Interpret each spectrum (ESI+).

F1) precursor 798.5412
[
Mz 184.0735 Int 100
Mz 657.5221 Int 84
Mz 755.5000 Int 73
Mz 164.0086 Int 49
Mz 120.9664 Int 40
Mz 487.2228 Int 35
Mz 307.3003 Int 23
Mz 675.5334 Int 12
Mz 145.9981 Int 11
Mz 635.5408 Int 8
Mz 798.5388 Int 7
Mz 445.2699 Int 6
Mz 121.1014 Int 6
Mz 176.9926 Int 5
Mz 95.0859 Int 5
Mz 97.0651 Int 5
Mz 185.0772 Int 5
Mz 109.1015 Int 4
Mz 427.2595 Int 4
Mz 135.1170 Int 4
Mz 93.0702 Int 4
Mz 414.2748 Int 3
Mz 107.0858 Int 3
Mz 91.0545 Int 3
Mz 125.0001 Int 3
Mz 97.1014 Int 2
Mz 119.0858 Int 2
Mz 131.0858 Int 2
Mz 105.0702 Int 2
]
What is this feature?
Composition C45H78NNaO7P+; not identified further. Class: Glycerophospholipids. Confidence 0.92. Eluted at 56.9 min.
Peak formulas, by exact mass: m/z 798.5388 precursor | m/z 755.5000 C43H73NaO7P+ (loss of C2H5N) | m/z 657.5221 C43H70NaO3+ (loss of C2H8NO4P) | m/z 487.2228 C25H37NaO6P+ | m/z 445.2699 C21H43NaO6P+ | m/z 307.3003 C21H39O+ | m/z 176.9926 C3H7NaO5P+ | m/z 164.0086 C2H8NNaO4P+ | m/z 145.9981 C2H6NNaO3P+ | m/z 121.1014 C9H13+ | m/z 109.1015 C8H13+ | m/z 97.0651 C6H9O+ | m/z 95.0859 C7H11+

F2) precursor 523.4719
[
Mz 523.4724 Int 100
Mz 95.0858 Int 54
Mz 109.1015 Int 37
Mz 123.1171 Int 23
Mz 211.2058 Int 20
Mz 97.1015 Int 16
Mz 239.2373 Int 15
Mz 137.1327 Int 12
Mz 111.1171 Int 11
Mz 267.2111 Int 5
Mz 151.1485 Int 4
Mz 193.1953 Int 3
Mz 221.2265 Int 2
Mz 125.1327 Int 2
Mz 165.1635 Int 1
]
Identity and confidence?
Composition C33H63O4+; not identified further. Class: Glycerolipids. Confidence 0.96. Eluted at 57.1 min.
Peak formulas, by exact mass: m/z 523.4724 precursor | m/z 267.2111 C20H27+ | m/z 239.2373 C16H31O+ | m/z 221.2265 C16H29+ | m/z 211.2058 C14H27O+ | m/z 193.1953 C14H25+ | m/z 151.1485 C11H19+ | m/z 137.1327 C10H17+ | m/z 125.1327 C9H17+ | m/z 123.1171 C9H15+ | m/z 111.1171 C8H15+ | m/z 109.1015 C8H13+ | m/z 97.1015 C7H13+ | m/z 95.0858 C7H11+

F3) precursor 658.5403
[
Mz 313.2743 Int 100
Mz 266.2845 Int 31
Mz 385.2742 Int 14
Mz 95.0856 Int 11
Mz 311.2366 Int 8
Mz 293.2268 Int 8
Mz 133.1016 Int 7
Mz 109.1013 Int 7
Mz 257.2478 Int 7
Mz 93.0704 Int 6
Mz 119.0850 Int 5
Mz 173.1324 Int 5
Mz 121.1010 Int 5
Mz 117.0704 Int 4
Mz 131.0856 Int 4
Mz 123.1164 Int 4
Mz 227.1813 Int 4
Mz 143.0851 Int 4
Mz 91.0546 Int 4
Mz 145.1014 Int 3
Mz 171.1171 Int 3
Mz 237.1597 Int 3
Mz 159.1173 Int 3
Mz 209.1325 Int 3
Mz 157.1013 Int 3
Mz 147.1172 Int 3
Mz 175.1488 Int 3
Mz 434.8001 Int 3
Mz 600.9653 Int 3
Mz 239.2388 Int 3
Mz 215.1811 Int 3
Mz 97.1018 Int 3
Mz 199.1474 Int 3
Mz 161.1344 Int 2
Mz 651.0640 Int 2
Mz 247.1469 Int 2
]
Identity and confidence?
Composition C41H72NO5+; not identified further. Class: Glycerolipids. Confidence 1.00. Eluted at 57.1 min.
Peak formulas, by exact mass: m/z 385.2742 C25H37O3+ | m/z 313.2743 C19H37O3+ | m/z 311.2366 C22H31O+ | m/z 293.2268 C22H29+ | m/z 266.2845 C18H36N+ | m/z 257.2478 C16H33O2+ | m/z 173.1324 C13H17+ | m/z 133.1016 C10H13+ | m/z 131.0856 C10H11+ | m/z 123.1164 C9H15+ | m/z 121.1010 C9H13+ | m/z 119.0850 C9H11+ | m/z 117.0704 C9H9+ | m/z 109.1013 C8H13+ | m/z 95.0856 C7H11+ | m/z 93.0704 C7H9+

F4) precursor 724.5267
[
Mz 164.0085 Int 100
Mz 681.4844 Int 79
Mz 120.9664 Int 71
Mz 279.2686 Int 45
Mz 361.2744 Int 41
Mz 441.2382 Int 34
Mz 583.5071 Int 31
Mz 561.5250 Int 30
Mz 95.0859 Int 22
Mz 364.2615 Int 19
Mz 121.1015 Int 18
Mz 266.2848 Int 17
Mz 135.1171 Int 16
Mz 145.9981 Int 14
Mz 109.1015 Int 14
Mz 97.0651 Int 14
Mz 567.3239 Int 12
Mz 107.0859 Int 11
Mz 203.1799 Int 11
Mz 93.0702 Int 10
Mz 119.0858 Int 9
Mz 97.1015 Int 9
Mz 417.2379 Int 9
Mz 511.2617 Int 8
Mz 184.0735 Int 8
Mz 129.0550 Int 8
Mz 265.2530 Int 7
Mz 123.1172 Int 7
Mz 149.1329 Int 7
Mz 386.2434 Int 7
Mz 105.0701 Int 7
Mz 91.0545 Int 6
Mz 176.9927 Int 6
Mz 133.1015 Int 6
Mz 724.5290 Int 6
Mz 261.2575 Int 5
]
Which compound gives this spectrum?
Composition C39H76NNaO7P+; not identified further. Class: Glycerophospholipids. Confidence 0.95. Eluted at 57.2 min.
Peak formulas, by exact mass: m/z 724.5290 precursor | m/z 681.4844 C37H71NaO7P+ (loss of C2H5N) | m/z 583.5071 C37H68NaO3+ (loss of C2H8NO4P) | m/z 441.2382 C21H39NaO6P+ | m/z 417.2379 C19H39NaO6P+ | m/z 386.2434 C18H38NNaO4P+ | m/z 361.2744 C23H37O3+ | m/z 279.2686 C19H35O+ | m/z 266.2848 C18H36N+ | m/z 265.2530 C18H33O+ | m/z 261.2575 C19H33+ | m/z 203.1799 C15H23+ | m/z 176.9927 C3H7NaO5P+ | m/z 164.0085 C2H8NNaO4P+ | m/z 149.1329 C11H17+ | m/z 145.9981 C2H6NNaO3P+ | m/z 135.1171 C10H15+ | m/z 133.1015 C10H13+ | m/z 129.0550 C6H9O3+ | m/z 123.1172 C9H15+ | m/z 121.1015 C9H13+ | m/z 119.0858 C9H11+ | m/z 109.1015 C8H13+ | m/z 107.0859 C8H11+ | m/z 105.0701 C8H9+ | m/z 97.1015 C7H13+ | m/z 97.0651 C6H9O+ | m/z 95.0859 C7H11+ | m/z 93.0702 C7H9+ | m/z 91.0545 C7H7+

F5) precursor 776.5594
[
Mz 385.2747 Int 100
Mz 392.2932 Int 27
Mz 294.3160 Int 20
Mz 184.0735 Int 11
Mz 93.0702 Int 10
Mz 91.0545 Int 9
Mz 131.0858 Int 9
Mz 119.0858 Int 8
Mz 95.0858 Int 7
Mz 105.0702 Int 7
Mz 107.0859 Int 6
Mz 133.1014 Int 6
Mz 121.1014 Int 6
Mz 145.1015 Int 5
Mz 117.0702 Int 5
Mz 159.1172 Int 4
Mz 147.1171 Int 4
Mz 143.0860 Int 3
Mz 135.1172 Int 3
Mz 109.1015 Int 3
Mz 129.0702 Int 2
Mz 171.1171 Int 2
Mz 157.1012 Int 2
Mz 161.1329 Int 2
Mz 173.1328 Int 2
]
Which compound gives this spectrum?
Composition C45H79NO7P+; not identified further. Class: Glycerophospholipids. Confidence 1.00. Eluted at 57.3 min.
Peak formulas, by exact mass: m/z 392.2932 C20H43NO4P+ | m/z 385.2747 C25H37O3+ | m/z 294.3160 C20H40N+ | m/z 184.0735 C5H15NO4P+ | m/z 145.1015 C11H13+ | m/z 133.1014 C10H13+ | m/z 131.0858 C10H11+ | m/z 121.1014 C9H13+ | m/z 119.0858 C9H11+ | m/z 117.0702 C9H9+ | m/z 107.0859 C8H11+ | m/z 105.0702 C8H9+ | m/z 95.0858 C7H11+ | m/z 93.0702 C7H9+ | m/z 91.0545 C7H7+

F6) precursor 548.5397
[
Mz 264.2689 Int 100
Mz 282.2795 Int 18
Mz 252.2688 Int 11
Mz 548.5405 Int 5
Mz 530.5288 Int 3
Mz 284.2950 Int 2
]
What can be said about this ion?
ceramide; Cer 18:1;O2/18:0; C36H71NO3; [M+H-H2O]+. Eluted at 57.7 min.
Peak formulas, by exact mass: m/z 548.5405 precursor | m/z 282.2795 C18H36NO+ | m/z 264.2689 C18H34N+ | m/z 252.2688 C17H34N+

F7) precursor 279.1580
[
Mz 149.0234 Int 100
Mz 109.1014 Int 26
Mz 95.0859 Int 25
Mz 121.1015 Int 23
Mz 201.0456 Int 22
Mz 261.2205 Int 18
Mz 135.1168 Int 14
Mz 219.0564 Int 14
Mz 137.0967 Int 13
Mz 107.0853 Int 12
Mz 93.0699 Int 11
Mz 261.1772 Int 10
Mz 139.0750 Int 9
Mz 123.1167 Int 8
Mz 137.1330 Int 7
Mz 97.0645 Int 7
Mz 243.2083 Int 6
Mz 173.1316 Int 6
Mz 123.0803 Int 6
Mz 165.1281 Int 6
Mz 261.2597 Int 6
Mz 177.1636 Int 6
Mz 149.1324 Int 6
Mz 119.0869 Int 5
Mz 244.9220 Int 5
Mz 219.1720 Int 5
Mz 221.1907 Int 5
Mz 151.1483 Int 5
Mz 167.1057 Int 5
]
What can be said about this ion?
Ion C16H23O4+, likely [M+H]+ of C16H22O4; structure open. Class: Benzene and substituted derivatives. Confidence 0.96. Eluted at 57.8 min.
Chance of each structure for C16H22O4 [M+H]+: Dibutyl phthalate, CCCCOC(=O)c1ccccc1C(=O)OCCCC 0.30 | Diisobutyl phthalate, CC(C)COC(=O)c1ccccc1C(=O)OCC(C)C 0.05 | none of these 0.65
Peak formulas, by exact mass: m/z 177.1636 C13H21+ (loss of C3H2O4) | m/z 165.1281 C11H17O+ (loss of C5H6O3) | m/z 151.1483 C11H19+ (loss of C5H4O4) | m/z 149.1324 C11H17+ (loss of C5H6O4) | m/z 149.0234 C8H5O3+ (loss of C8H18O) | m/z 139.0750 C8H11O2+ (loss of C8H12O2) | m/z 137.1330 C10H17+ (loss of C6H6O4) | m/z 137.0967 C9H13O+ (loss of C7H10O3) | m/z 135.1168 C10H15+ (loss of C6H8O4) | m/z 123.1167 C9H15+ (loss of C7H8O4) | m/z 123.0803 C8H11O+ (loss of C8H12O3) | m/z 121.1015 C9H13+ (loss of C7H10O4) | m/z 109.1014 C8H13+ (loss of C8H10O4) | m/z 107.0853 C8H11+ (loss of C8H12O4) | m/z 97.0645 C6H9O+ (loss of C10H14O3) | m/z 95.0859 C7H11+ (loss of C9H12O4) | m/z 93.0699 C7H9+ (loss of C9H14O4)

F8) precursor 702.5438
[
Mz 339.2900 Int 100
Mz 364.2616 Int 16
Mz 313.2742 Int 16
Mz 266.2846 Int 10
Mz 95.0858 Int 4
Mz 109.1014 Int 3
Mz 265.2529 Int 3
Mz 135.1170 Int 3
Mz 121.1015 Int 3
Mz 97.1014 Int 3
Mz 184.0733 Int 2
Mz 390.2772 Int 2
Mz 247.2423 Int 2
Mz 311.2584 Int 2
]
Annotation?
Ion C39H77NO7P+, likely [M+H]+ of C39H76NO7P; structure open. Class: Glycerophospholipids. Confidence 0.99. Eluted at 57.9 min.
Peak formulas, by exact mass: m/z 364.2616 C18H39NO4P+ | m/z 339.2900 C21H39O3+ | m/z 313.2742 C19H37O3+ | m/z 266.2846 C18H36N+ | m/z 95.0858 C7H11+

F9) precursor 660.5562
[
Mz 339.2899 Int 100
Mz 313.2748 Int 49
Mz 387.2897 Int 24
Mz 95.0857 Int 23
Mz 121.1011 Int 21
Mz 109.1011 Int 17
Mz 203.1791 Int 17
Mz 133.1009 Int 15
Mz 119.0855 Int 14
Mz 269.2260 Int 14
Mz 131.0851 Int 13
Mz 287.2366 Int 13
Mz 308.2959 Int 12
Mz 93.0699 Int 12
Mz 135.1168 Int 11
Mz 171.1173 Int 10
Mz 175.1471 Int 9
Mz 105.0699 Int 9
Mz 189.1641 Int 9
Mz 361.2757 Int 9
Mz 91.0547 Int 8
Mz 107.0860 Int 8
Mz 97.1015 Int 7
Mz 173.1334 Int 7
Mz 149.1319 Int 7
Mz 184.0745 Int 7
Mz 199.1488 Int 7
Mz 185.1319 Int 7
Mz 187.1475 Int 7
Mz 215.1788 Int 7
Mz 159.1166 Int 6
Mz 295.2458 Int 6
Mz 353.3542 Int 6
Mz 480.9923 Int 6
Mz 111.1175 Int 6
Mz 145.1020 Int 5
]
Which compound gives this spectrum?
Ion formula probably C41H74NO5+. Eluted at 58.0 min.
Peak formulas, by exact mass: m/z 387.2897 C25H39O3+ | m/z 361.2757 C23H37O3+ | m/z 339.2899 C21H39O3+ | m/z 313.2748 C19H37O3+ | m/z 308.2959 C20H38NO+ | m/z 287.2366 C20H31O+ | m/z 269.2260 C20H29+ | m/z 203.1791 C15H23+ | m/z 199.1488 C15H19+ | m/z 189.1641 C14H21+ | m/z 185.1319 C14H17+ | m/z 173.1334 C13H17+ | m/z 171.1173 C13H15+ | m/z 159.1166 C12H15+ | m/z 149.1319 C11H17+ | m/z 145.1020 C11H13+ | m/z 135.1168 C10H15+ | m/z 133.1009 C10H13+ | m/z 131.0851 C10H11+ | m/z 121.1011 C9H13+ | m/z 119.0855 C9H11+ | m/z 111.1175 C8H15+ | m/z 109.1011 C8H13+ | m/z 107.0860 C8H11+ | m/z 105.0699 C8H9+ | m/z 97.1015 C7H13+ | m/z 95.0857 C7H11+ | m/z 93.0699 C7H9+ | m/z 91.0547 C7H7+

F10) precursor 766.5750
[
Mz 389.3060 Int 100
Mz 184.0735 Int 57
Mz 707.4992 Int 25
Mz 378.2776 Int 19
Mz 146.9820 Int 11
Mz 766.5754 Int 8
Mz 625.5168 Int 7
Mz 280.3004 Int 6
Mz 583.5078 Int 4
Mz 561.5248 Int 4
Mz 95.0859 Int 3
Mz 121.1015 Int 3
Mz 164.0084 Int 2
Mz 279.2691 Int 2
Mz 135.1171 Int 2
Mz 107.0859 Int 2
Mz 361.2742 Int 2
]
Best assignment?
Composition C44H81NO7P+; not identified further. Class: Glycerophospholipids. Confidence 0.99. Eluted at 58.2 min.
Peak formulas, by exact mass: m/z 766.5754 precursor | m/z 707.4992 C41H72O7P+ (loss of C3H9N) | m/z 625.5168 C34H74O7P+ (loss of C10H7N) | m/z 389.3060 C25H41O3+ | m/z 378.2776 C19H41NO4P+ | m/z 280.3004 C19H38N+ | m/z 184.0735 C5H15NO4P+

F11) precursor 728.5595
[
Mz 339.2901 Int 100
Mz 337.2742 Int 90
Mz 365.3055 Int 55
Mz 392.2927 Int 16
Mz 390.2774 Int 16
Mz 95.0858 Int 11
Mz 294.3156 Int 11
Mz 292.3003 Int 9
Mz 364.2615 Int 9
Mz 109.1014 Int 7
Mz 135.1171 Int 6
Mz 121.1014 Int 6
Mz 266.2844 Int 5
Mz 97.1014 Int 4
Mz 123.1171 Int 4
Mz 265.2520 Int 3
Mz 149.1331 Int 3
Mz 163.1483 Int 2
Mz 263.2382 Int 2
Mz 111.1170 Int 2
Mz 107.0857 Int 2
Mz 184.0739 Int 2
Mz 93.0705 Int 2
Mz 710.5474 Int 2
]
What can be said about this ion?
Ion C41H79NO7P+, likely [M+H]+ of C41H78NO7P; structure open. Class: Glycerophospholipids. Confidence 1.00. Eluted at 58.3 min.
Peak formulas, by exact mass: m/z 392.2927 C20H43NO4P+ | m/z 390.2774 C20H41NO4P+ | m/z 365.3055 C23H41O3+ | m/z 364.2615 C18H39NO4P+ | m/z 339.2901 C21H39O3+ | m/z 337.2742 C21H37O3+ | m/z 294.3156 C20H40N+ | m/z 292.3003 C20H38N+ | m/z 266.2844 C18H36N+ | m/z 135.1171 C10H15+ | m/z 123.1171 C9H15+ | m/z 121.1014 C9H13+ | m/z 109.1014 C8H13+ | m/z 97.1014 C7H13+ | m/z 95.0858 C7H11+

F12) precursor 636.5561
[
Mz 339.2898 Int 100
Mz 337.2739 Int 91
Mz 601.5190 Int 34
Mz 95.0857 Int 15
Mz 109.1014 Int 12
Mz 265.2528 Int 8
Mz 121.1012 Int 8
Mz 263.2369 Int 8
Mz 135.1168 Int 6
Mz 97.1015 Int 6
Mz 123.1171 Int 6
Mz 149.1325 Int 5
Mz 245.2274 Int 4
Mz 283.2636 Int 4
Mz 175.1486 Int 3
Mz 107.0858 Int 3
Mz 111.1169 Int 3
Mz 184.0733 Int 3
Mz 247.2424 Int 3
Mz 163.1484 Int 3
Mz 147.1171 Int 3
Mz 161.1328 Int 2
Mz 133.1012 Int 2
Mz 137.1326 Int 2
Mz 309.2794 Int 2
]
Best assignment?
[M+NH4]+ of DG 18:1_18:2, C39H70O5 (rule-based lipid annotation). Eluted at 58.3 min.
Peak formulas, by exact mass: m/z 601.5190 C39H69O4+ (loss of H2O + NH3) | m/z 339.2898 C21H39O3+ | m/z 337.2739 C21H37O3+ | m/z 265.2528 C18H33O+ | m/z 263.2369 C18H31O+ | m/z 149.1325 C11H17+ | m/z 135.1168 C10H15+ | m/z 123.1171 C9H15+ | m/z 121.1012 C9H13+ | m/z 109.1014 C8H13+ | m/z 97.1015 C7H13+ | m/z 95.0857 C7H11+

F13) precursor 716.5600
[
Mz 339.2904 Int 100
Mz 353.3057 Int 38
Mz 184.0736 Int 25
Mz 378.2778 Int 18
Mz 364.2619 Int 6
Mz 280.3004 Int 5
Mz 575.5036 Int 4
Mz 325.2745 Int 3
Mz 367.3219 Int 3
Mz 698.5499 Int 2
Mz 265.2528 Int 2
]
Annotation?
Ion C40H79NO7P+, likely [M+H]+ of C40H78NO7P; structure open. Class: Glycerophospholipids. Confidence 0.99. Eluted at 58.6 min.
Peak formulas, by exact mass: m/z 378.2778 C19H41NO4P+ | m/z 364.2619 C18H39NO4P+ | m/z 353.3057 C22H41O3+ | m/z 339.2904 C21H39O3+ | m/z 280.3004 C19H38N+ | m/z 184.0736 C5H15NO4P+

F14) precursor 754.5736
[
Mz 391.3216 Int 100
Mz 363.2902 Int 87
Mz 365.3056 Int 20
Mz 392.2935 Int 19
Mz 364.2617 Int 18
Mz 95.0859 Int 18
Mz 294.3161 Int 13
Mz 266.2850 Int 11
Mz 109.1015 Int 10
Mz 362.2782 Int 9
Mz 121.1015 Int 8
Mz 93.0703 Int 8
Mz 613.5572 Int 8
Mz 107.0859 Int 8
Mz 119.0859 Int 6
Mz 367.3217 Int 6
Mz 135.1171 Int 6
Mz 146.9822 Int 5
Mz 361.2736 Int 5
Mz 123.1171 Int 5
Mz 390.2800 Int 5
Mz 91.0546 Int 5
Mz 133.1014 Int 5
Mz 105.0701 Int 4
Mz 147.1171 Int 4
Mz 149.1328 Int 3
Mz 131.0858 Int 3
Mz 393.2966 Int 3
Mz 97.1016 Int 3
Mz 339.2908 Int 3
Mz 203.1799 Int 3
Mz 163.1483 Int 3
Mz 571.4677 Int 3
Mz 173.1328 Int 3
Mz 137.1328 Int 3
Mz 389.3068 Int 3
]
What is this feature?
[M+H]+ of PE O-38:4, C43H80NO7P. Confidence 0.97. Eluted at 58.6 min.
Peak formulas, by exact mass: m/z 613.5572 C41H73O3+ (loss of C2H8NO4P) | m/z 392.2935 C20H43NO4P+ | m/z 391.3216 C25H43O3+ | m/z 390.2800 C27H36NO+ | m/z 367.3217 C23H43O3+ | m/z 365.3056 C23H41O3+ | m/z 364.2617 C18H39NO4P+ | m/z 363.2902 C23H39O3+ | m/z 361.2736 C23H37O3+ | m/z 294.3161 C20H40N+ | m/z 266.2850 C18H36N+ | m/z 135.1171 C10H15+ | m/z 133.1014 C10H13+ | m/z 123.1171 C9H15+ | m/z 121.1015 C9H13+ | m/z 119.0859 C9H11+ | m/z 109.1015 C8H13+ | m/z 107.0859 C8H11+ | m/z 95.0859 C7H11+ | m/z 93.0703 C7H9+ | m/z 91.0546 C7H7+

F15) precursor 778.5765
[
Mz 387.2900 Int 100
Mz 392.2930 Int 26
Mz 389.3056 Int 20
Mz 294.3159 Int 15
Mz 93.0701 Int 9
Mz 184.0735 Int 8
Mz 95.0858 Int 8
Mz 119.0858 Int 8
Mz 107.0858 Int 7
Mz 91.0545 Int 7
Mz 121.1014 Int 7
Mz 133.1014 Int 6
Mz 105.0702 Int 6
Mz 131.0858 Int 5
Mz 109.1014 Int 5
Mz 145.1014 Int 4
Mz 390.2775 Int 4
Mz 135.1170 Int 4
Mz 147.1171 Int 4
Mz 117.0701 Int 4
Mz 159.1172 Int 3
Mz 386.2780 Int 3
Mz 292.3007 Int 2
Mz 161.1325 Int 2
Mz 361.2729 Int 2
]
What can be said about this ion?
Composition C45H81NO7P+; not identified further. Class: Glycerophospholipids. Confidence 1.00. Eluted at 58.8 min.
Peak formulas, by exact mass: m/z 392.2930 C20H43NO4P+ | m/z 389.3056 C25H41O3+ | m/z 387.2900 C25H39O3+ | m/z 294.3159 C20H40N+ | m/z 184.0735 C5H15NO4P+ | m/z 145.1014 C11H13+ | m/z 133.1014 C10H13+ | m/z 131.0858 C10H11+ | m/z 121.1014 C9H13+ | m/z 119.0858 C9H11+ | m/z 109.1014 C8H13+ | m/z 107.0858 C8H11+ | m/z 105.0702 C8H9+ | m/z 95.0858 C7H11+ | m/z 93.0701 C7H9+ | m/z 91.0545 C7H7+

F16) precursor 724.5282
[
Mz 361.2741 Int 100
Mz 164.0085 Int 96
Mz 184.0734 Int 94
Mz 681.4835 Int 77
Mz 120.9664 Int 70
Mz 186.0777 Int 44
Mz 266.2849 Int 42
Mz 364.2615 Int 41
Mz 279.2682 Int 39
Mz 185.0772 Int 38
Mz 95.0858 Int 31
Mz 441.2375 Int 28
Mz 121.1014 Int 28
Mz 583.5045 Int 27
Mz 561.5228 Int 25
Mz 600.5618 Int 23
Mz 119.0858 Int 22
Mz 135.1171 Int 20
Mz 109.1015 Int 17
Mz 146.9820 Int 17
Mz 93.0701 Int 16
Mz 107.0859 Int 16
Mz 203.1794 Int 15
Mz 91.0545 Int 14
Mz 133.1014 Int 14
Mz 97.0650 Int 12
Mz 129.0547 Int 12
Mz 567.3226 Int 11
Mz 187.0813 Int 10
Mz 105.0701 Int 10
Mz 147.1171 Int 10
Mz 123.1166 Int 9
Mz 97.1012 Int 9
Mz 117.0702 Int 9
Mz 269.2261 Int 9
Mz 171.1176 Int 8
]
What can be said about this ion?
Composition C41H75NO7P+; not identified further. Class: Glycerophospholipids. Confidence 0.98. Eluted at 58.9 min.
Peak formulas, by exact mass: m/z 681.4835 C39H70O7P+ (loss of C2H5N) | m/z 561.5228 C37H69O3+ (loss of C4H6NO4P) | m/z 364.2615 C18H39NO4P+ | m/z 361.2741 C23H37O3+ | m/z 279.2682 C19H35O+ | m/z 269.2261 C20H29+ | m/z 266.2849 C18H36N+ | m/z 203.1794 C15H23+ | m/z 184.0734 C5H15NO4P+ | m/z 171.1176 C13H15+ | m/z 147.1171 C11H15+ | m/z 135.1171 C10H15+ | m/z 133.1014 C10H13+ | m/z 129.0547 C6H9O3+ | m/z 123.1166 C9H15+ | m/z 121.1014 C9H13+ | m/z 119.0858 C9H11+ | m/z 117.0702 C9H9+ | m/z 109.1015 C8H13+ | m/z 107.0859 C8H11+ | m/z 105.0701 C8H9+ | m/z 97.1012 C7H13+ | m/z 97.0650 C6H9O+ | m/z 95.0858 C7H11+ | m/z 93.0701 C7H9+ | m/z 91.0545 C7H7+

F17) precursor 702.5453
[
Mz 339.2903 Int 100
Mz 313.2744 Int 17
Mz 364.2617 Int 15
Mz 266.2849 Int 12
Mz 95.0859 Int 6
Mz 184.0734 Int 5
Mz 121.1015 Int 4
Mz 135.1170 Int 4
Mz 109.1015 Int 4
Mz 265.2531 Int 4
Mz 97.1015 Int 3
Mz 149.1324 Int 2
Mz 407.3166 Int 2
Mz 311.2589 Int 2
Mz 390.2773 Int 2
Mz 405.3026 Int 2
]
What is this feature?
Ion C39H77NO7P+, likely [M+H]+ of C39H76NO7P; structure open. Class: Glycerophospholipids. Confidence 0.98. Eluted at 59.2 min.
Peak formulas, by exact mass: m/z 364.2617 C18H39NO4P+ | m/z 339.2903 C21H39O3+ | m/z 313.2744 C19H37O3+ | m/z 266.2849 C18H36N+ | m/z 184.0734 C5H15NO4P+ | m/z 121.1015 C9H13+ | m/z 95.0859 C7H11+

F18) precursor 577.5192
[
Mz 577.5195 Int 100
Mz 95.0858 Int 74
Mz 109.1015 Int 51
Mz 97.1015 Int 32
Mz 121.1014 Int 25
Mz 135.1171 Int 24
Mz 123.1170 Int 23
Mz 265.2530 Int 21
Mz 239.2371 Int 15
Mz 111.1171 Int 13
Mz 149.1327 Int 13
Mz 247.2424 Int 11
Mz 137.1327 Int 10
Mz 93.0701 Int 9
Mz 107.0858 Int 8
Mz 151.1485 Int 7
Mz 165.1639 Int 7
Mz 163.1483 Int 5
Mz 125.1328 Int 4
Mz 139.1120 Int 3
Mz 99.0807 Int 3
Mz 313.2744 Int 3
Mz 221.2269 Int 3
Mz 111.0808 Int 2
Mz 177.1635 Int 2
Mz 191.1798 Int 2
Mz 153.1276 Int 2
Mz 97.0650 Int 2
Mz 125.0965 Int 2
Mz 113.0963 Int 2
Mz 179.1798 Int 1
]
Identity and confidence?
Composition C37H69O4+; not identified further. Class: Glycerolipids. Confidence 1.00. Eluted at 60.1 min.
Peak formulas, by exact mass: m/z 577.5195 precursor | m/z 265.2530 C18H33O+ | m/z 247.2424 C18H31+ | m/z 239.2371 C16H31O+ | m/z 165.1639 C12H21+ | m/z 163.1483 C12H19+ | m/z 151.1485 C11H19+ | m/z 149.1327 C11H17+ | m/z 139.1120 C9H15O+ | m/z 137.1327 C10H17+ | m/z 135.1171 C10H15+ | m/z 125.1328 C9H17+ | m/z 123.1170 C9H15+ | m/z 121.1014 C9H13+ | m/z 111.1171 C8H15+ | m/z 109.1015 C8H13+ | m/z 107.0858 C8H11+ | m/z 97.1015 C7H13+ | m/z 95.0858 C7H11+ | m/z 93.0701 C7H9+

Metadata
Species: Mus musculus
MS platform: LTQ Orbitrap Velos Pro
Time: 2 days
Material: lung
Method: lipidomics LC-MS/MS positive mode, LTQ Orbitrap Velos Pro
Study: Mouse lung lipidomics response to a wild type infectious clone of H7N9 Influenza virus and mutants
Tags: omics, lipidomics, H7N9
